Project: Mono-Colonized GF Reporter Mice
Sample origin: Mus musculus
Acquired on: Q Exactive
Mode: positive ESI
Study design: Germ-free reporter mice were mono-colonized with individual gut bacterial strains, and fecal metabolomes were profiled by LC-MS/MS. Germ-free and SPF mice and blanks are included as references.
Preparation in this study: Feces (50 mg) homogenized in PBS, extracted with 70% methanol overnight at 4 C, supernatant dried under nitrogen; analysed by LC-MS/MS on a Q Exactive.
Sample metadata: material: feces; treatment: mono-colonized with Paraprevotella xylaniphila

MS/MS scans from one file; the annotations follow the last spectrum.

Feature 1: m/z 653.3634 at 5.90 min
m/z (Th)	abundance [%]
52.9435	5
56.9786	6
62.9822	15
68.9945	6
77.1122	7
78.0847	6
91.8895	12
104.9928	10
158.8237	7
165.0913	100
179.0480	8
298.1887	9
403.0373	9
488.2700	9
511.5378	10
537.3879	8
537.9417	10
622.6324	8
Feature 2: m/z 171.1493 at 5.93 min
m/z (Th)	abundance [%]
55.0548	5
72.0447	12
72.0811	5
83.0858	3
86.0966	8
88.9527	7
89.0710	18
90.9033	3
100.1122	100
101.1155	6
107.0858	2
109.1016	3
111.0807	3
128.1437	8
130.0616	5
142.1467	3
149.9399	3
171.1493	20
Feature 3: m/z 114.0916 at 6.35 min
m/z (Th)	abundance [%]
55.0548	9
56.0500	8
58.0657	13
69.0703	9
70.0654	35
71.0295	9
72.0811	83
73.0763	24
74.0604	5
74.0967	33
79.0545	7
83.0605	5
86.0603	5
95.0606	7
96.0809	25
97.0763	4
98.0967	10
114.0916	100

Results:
1 (653.3634): Unassigned.
2 (171.1493): Ion C9H19N2O+, likely [M+H]+ of C9H18N2O; structure open. Confidence 0.93.
Ranked candidates for C9H18N2O [M+H]+: 3-amino-N-cyclohexylpropanamide, NCCC(=O)NC1CCCCC1, p=4% | 1-Cyclohexyl-3-ethylurea, CCNC(=O)NC1CCCCC1, p=4% | 2-amino-N-cyclohexylpropanamide, CC(N)C(=O)NC1CCCCC1, p=3% | none of these, p=89%
Fragment ions: 55.0548 = C4H7+ | 72.0447 = C3H6NO+ loss of C6H13N | 72.0811 = C4H10N+ loss of C5H9NO | 86.0966 = C5H12N+ loss of C4H7NO | 89.0710 = C3H9N2O+ loss of C6H10 | 100.1122 = C6H14N+ loss of C3H5NO | 128.1437 = C8H18N+ loss of HNCO | 171.1493 = precursor
3 (114.0916): Ion formula C6H12NO+; adduct and structure open. Confidence 0.96.
Fragment ions: 55.0548 = C4H7+ loss of C2H5NO | 56.0500 = C3H6N+ loss of C3H6O | 58.0657 = C3H8N+ loss of C3H4O | 69.0703 = C5H9+ loss of CH3NO | 70.0654 = C4H8N+ loss of C2H4O | 72.0811 = C4H10N+ loss of C2H2O | 74.0604 = C3H8NO+ loss of C3H4 | 79.0545 = C6H7+ loss of H2O + NH3 | 86.0603 = C4H8NO+ loss of C2H4 | 96.0809 = C6H10N+ loss of H2O | 114.0916 = precursor
